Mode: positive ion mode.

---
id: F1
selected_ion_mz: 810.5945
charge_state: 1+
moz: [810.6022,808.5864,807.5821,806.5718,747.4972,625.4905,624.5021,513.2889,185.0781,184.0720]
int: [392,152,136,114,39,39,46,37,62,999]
C46H85NO8P+; most likely C46H84NO8P as [M+H]+. No structure assigned. Confidence 0.94. Retention time: 322 s.

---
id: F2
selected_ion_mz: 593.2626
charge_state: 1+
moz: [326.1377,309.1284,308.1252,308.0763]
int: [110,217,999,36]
Ion formula C34H38N2NaO6+; adduct and structure open. Confidence 0.96. Retention time: 235 s.

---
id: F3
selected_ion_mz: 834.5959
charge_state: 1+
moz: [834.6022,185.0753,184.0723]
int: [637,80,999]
Lipid PC 40:6 (C48H84NO8P, [M+H]+); chains and positions are not fixed. Confidence 0.98. Retention time: 331 s.

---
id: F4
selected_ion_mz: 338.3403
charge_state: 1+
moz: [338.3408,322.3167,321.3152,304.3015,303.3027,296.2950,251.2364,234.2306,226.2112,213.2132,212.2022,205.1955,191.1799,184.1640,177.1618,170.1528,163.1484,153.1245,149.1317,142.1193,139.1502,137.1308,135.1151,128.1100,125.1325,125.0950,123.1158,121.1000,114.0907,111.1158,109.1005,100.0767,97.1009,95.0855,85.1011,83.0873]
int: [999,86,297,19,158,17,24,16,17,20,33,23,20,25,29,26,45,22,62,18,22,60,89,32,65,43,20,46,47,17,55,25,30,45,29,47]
Ion formula C22H44NO+; adduct and structure open. Class: Fatty Acyls. Confidence 1.00. Retention time: 354 s.

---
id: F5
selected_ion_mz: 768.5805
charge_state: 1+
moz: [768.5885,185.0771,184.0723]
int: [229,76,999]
Lipid PC O-36:4 (C44H82NO7P, [M+H]+); chains and positions are not fixed. Confidence 0.91. Retention time: 352 s.

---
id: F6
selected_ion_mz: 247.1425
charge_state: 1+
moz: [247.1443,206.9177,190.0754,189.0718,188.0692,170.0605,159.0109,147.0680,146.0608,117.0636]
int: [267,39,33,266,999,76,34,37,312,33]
Ion formula C14H19N2O2+; adduct and structure open. Class: Carboxylic acids and derivatives. Confidence 1.00. Retention time: 121 s.

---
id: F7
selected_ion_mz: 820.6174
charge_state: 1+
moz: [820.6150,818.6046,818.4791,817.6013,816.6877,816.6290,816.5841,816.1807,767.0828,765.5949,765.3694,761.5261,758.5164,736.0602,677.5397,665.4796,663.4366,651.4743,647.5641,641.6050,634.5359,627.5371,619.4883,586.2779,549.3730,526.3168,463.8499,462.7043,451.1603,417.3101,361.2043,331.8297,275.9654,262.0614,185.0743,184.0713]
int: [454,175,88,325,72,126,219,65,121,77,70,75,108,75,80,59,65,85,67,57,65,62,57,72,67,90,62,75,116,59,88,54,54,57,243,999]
Level 3: PC O-40:6 | C48H86NO7P | [M+H]+. Sum composition; the individual chains are not resolved. Retention time: 358 s.

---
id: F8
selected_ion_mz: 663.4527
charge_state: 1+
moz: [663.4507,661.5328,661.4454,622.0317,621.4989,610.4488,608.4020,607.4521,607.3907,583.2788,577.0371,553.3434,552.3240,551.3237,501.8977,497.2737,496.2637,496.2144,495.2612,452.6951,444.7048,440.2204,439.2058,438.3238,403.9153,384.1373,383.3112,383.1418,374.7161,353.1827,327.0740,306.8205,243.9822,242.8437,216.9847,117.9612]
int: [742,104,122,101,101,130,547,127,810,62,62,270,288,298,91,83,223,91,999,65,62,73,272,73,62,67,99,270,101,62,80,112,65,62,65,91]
Ion formula C42H64O4P+; adduct and structure open. Class: Organic phosphoric acids and derivatives. Confidence 0.99. Retention time: 377 s.

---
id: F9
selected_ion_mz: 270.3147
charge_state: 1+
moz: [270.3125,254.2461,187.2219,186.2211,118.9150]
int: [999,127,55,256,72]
Ion formula C18H40N+; adduct and structure open. Class: Organonitrogen compounds. Confidence 0.91. Retention time: 244 s.

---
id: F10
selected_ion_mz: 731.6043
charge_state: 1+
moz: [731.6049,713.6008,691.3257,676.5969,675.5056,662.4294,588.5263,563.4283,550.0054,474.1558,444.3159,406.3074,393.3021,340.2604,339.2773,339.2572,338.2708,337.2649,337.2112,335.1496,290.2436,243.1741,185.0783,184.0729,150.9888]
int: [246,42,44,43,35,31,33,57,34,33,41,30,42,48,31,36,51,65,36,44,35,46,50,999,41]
sphingomyelin; SM 36:1;O2; C41H83N2O6P; [M+H]+. Only the total of carbons and double bonds is known. Retention time: 331 s.

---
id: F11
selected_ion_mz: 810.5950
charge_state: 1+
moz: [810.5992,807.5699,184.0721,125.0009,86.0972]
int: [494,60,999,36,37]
C46H85NO8P+; most likely C46H84NO8P as [M+H]+. No structure assigned. Class: Glycerophospholipids. Confidence 0.96. Retention time: 441 s.

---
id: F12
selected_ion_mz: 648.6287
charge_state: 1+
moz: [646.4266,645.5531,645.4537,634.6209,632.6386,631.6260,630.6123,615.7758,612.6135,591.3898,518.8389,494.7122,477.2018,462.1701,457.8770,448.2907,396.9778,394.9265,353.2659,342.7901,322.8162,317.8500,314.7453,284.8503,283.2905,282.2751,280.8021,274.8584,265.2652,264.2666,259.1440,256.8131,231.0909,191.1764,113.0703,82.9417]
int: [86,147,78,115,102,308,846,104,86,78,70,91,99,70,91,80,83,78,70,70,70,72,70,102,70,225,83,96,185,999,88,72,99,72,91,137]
Peaks explained: 634.6209 C41H80NO3+, 630.6123 C42H80NO2+, 612.6135 C42H78NO+, 264.2666 C18H34N+. Lipid: Cer 18:1;O2/24:1 (C42H81NO3, [M+H]+). Retention time: 397 s.

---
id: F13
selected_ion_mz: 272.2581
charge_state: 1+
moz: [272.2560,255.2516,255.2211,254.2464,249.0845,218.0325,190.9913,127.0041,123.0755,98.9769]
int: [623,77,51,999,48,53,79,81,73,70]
Ion formula C16H34NO2+; adduct and structure open. Confidence 0.90. Retention time: 225 s.
Chance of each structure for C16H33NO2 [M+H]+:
3-dehydrohexadecasphinganine, CCCCCCCCCCCCCC(=O)C(N)CO (20%)
not listed (80%)

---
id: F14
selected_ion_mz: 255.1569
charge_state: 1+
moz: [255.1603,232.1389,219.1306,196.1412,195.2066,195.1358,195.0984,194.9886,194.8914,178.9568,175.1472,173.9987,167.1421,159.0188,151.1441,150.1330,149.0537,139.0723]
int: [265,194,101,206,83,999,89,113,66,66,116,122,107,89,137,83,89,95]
Ion formula C12H24NaO4+; adduct and structure open. Confidence 0.92. Retention time: 218 s.

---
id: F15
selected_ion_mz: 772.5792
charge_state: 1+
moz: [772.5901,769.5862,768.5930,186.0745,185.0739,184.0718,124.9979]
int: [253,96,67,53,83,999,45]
C43H83NO8P+; most likely C43H82NO8P as [M+H]+. No structure assigned. Class: Glycerophospholipids. Confidence 0.95. Retention time: 360 s.

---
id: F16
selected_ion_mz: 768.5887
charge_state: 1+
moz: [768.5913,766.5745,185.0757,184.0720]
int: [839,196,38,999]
ether phosphatidylcholine; PC O-36:4; C44H82NO7P; [M+H]+. Retention time: 319 s.

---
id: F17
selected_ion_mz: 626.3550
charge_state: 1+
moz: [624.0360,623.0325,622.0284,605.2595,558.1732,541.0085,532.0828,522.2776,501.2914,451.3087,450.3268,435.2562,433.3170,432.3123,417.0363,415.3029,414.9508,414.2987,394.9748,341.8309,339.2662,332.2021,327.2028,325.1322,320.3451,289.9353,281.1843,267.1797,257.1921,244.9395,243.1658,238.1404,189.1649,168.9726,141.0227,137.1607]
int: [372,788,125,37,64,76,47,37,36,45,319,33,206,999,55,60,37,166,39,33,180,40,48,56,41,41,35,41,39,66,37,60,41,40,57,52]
Peaks explained: 451.3087 C26H43O6+, 450.3268 C26H44NO5+, 432.3123 C26H42NO4+, 414.2987 C26H40NO3+, 339.2662 C24H35O+, 327.2028 C14H31O8+. C32H52NO11+; most likely C32H51NO11 as [M+H]+. No structure assigned. Class: Steroids and steroid derivatives. Confidence 0.94. Retention time: 205 s.
Chance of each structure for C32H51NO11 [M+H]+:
Glycochenodeoxycholic acid 3-glucuronide, CC(CCC(=O)NCC(=O)O)C1CCC2C3C(O)CC4CC(OC5OC(C(=O)O)C(O)C(O)C5O)CCC4(C)C3CCC12C (24%)
CC(CCC(=O)NCC(=O)O)C1CCC2C3CCC4CC(OC5OC(C(=O)O)C(O)C(O)C5O)CCC4(C)C3CC(O)C12C (in silico) (5%)
not listed (71%)

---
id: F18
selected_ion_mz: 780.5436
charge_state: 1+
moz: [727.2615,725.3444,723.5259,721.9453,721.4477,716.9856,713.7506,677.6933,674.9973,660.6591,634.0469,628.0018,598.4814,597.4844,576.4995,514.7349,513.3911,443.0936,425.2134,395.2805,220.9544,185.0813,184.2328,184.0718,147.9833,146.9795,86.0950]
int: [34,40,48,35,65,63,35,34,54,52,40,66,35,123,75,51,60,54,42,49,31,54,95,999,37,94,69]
Ion formula C42H80NNaO8P+; adduct and structure open. Class: Glycerophospholipids. This ion alone may not settle the call. Confidence 0.93. Retention time: 274 s.

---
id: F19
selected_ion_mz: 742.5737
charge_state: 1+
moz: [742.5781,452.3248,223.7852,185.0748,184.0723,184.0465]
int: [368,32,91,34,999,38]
[M+H]+ of PC O-34:3, C42H80NO7P (rule-based lipid annotation). Retention time: 339 s.

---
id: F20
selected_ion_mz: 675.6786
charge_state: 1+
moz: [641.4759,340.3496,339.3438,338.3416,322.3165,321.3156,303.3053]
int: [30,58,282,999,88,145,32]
Ion formula C44H87N2O2+; adduct and structure open. Confidence 0.99. Retention time: 356 s.

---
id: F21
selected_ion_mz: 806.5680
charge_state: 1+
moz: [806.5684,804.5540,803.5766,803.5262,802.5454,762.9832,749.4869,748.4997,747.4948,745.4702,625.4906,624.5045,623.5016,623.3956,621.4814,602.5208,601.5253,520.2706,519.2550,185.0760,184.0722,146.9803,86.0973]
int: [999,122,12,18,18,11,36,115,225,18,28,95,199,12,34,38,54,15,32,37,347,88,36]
Ion formula C44H82NNaO8P+; adduct and structure open. Class: Glycerophospholipids. Confidence 0.90. Retention time: 346 s.

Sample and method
Sample origin: Homo sapiens
Instrument: maXis
Preparation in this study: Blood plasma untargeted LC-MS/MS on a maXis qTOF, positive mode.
Run details: clinical group: before antibiotics; time: 060 min after dosing; method: LC-MS/MS positive mode maXis; material: blood plasma; treatment: probe drugs (omeprazole, dextromethorphan, caffeine, midazolam)
Dataset: INN - Drug Metabolism Blood
